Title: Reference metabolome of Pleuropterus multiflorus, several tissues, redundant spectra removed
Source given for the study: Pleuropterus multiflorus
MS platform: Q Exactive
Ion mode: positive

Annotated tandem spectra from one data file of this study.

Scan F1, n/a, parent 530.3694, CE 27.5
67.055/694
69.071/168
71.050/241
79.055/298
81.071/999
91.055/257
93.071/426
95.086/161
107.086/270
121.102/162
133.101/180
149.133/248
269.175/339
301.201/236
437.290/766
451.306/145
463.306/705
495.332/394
Likely formula C28H48O8 ([M+NH4]+, ion C28H52NO8+).
Annotated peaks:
  67.055 = C5H7+
  69.071 = C5H9+
  71.050 = C4H7O+
  79.055 = C6H7+
  81.071 = C6H9+
  91.055 = C7H7+
  93.071 = C7H9+
  95.086 = C7H11+
  107.086 = C8H11+
  121.102 = C9H13+
  133.101 = C10H13+
  149.133 = C11H17+
  269.175 = C15H25O4+
  301.201 = C16H29O5+
  437.290 = C25H41O6+ loss of C3H11NO2
  451.306 = C26H43O6+ loss of C2H9NO2
  463.306 = C27H43O6+ loss of CH9NO2
  495.332 = C28H47O7+ loss of H2O + NH3

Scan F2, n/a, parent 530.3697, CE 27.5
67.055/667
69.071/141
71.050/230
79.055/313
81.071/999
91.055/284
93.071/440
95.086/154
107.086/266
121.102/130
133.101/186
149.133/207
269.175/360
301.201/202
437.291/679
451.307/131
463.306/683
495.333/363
Likely formula C28H48O8 ([M+NH4]+, ion C28H52NO8+).
Annotated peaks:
  67.055 = C5H7+
  69.071 = C5H9+
  71.050 = C4H7O+
  79.055 = C6H7+
  81.071 = C6H9+
  91.055 = C7H7+
  93.071 = C7H9+
  95.086 = C7H11+
  107.086 = C8H11+
  121.102 = C9H13+
  133.101 = C10H13+
  149.133 = C11H17+
  269.175 = C15H25O4+
  301.201 = C16H29O5+
  437.291 = C25H41O6+ loss of C3H11NO2
  451.307 = C26H43O6+ loss of C2H9NO2
  463.306 = C27H43O6+ loss of CH9NO2
  495.333 = C28H47O7+ loss of H2O + NH3

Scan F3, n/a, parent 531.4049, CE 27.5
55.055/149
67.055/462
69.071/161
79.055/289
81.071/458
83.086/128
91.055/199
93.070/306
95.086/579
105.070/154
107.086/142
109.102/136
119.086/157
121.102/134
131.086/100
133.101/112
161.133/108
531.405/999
Composition C33H55O5+; not identified further.
Annotated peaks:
  55.055 = C4H7+
  67.055 = C5H7+
  69.071 = C5H9+
  79.055 = C6H7+
  81.071 = C6H9+
  83.086 = C6H11+
  91.055 = C7H7+
  93.070 = C7H9+
  95.086 = C7H11+
  105.070 = C8H9+
  107.086 = C8H11+
  109.102 = C8H13+
  119.086 = C9H11+
  121.102 = C9H13+
  131.086 = C10H11+
  133.101 = C10H13+
  161.133 = C12H17+
  531.405 = C33H55O5+ precursor

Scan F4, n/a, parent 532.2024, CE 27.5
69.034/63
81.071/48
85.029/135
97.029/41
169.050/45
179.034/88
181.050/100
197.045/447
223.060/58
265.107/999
Likely formula C23H30O13 ([M+NH4]+, ion C23H34NO13+).
Annotated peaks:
  69.034 = C4H5O+
  81.071 = C6H9+
  85.029 = C4H5O2+
  97.029 = C5H5O2+
  169.050 = C8H9O4+
  179.034 = C9H7O4+
  181.050 = C9H9O4+
  197.045 = C9H9O5+
  223.060 = C11H11O5+
  265.107 = C14H17O5+

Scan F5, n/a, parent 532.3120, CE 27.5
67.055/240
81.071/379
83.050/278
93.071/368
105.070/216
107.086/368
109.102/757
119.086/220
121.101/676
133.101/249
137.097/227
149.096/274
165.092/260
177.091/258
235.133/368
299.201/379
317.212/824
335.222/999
Likely formula C26H42O10 ([M+NH4]+, ion C26H46NO10+).
Annotated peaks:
  67.055 = C5H7+
  81.071 = C6H9+
  83.050 = C5H7O+
  93.071 = C7H9+
  105.070 = C8H9+
  107.086 = C8H11+
  109.102 = C8H13+
  119.086 = C9H11+
  121.101 = C9H13+
  133.101 = C10H13+
  137.097 = C9H13O+
  149.096 = C10H13O+
  165.092 = C10H13O2+
  177.091 = C11H13O2+
  235.133 = C14H19O3+
  335.222 = C20H31O4+

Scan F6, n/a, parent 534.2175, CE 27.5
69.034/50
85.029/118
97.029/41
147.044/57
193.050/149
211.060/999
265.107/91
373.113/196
Likely formula C23H32O13 ([M+NH4]+, ion C23H36NO13+).
Annotated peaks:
  69.034 = C4H5O+
  85.029 = C4H5O2+
  97.029 = C5H5O2+
  147.044 = C9H7O2+
  193.050 = C10H9O4+
  211.060 = C10H11O5+
  265.107 = C14H17O5+
  373.113 = C16H21O10+

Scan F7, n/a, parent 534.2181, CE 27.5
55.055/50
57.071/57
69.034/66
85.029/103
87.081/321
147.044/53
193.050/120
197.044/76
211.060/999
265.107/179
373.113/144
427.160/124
Likely formula C23H32O13 ([M+NH4]+, ion C23H36NO13+).
Annotated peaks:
  55.055 = C4H7+
  57.071 = C4H9+
  69.034 = C4H5O+
  85.029 = C4H5O2+
  87.081 = C5H11O+
  147.044 = C9H7O2+
  193.050 = C10H9O4+
  197.044 = C9H9O5+
  211.060 = C10H11O5+
  265.107 = C14H17O5+
  373.113 = C16H21O10+
  427.160 = C20H27O10+

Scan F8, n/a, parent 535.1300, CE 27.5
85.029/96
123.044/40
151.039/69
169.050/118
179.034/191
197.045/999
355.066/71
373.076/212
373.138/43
Composition C21H27O16+; not identified further.
Annotated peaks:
  85.029 = C4H5O2+
  123.044 = C7H7O2+
  151.039 = C8H7O3+
  169.050 = C8H9O4+
  179.034 = C9H7O4+
  197.045 = C9H9O5+
  355.066 = C15H15O10+
  373.076 = C15H17O11+

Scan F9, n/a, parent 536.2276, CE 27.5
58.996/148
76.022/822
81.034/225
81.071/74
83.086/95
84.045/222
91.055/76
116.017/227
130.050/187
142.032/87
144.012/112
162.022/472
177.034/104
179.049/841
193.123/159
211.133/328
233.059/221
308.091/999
Likely formula C22H37N3O10S ([M+H]+, ion C22H38N3O10S+).
Annotated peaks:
  58.996 = C2H3S+
  76.022 = C2H6NS+
  81.034 = C5H5O+
  81.071 = C6H9+
  83.086 = C6H11+
  84.045 = C4H6NO+
  91.055 = C7H7+
  116.017 = C4H6NOS+
  130.050 = C5H8NO3+
  142.032 = C6H8NOS+
  144.012 = C5H6NO2S+
  162.022 = C5H8NO3S+
  193.123 = C12H17O2+
  211.133 = C12H19O3+
  308.091 = C10H18N3O6S+

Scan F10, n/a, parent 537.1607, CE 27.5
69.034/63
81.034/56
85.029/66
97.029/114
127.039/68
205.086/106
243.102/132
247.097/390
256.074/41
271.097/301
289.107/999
Composition C25H29O13+; not identified further.
Annotated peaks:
  69.034 = C4H5O+
  81.034 = C5H5O+
  85.029 = C4H5O2+
  97.029 = C5H5O2+
  127.039 = C6H7O3+
  205.086 = C12H13O3+
  243.102 = C15H15O3+
  247.097 = C14H15O4+
  271.097 = C16H15O4+
  289.107 = C16H17O5+

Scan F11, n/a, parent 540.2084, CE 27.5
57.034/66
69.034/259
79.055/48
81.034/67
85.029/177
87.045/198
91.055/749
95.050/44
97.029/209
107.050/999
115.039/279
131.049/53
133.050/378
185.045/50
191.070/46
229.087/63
Likely formula C25H30O12 ([M+NH4]+, ion C25H34NO12+).
Annotated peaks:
  57.034 = C3H5O+
  69.034 = C4H5O+
  79.055 = C6H7+
  81.034 = C5H5O+
  85.029 = C4H5O2+
  87.045 = C4H7O2+
  91.055 = C7H7+
  95.050 = C6H7O+
  97.029 = C5H5O2+
  107.050 = C7H7O+
  115.039 = C5H7O3+
  131.049 = C9H7O+
  133.050 = C5H9O4+
  185.045 = C8H9O5+
  191.070 = C11H11O3+
  229.087 = C14H13O3+

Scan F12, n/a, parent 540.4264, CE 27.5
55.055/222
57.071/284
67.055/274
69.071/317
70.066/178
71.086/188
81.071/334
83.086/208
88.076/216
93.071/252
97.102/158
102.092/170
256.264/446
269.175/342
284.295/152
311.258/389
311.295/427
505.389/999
Composition C31H58NO6+; not identified further.
Annotated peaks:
  55.055 = C4H7+
  57.071 = C4H9+
  67.055 = C5H7+
  69.071 = C5H9+
  71.086 = C5H11+
  81.071 = C6H9+
  83.086 = C6H11+
  93.071 = C7H9+
  97.102 = C7H13+
  256.264 = C16H34NO+
  269.175 = C15H25O4+
  284.295 = C18H38NO+
  311.258 = C19H35O3+
  311.295 = C20H39O2+
  505.389 = C31H53O5+ loss of H2O + NH3
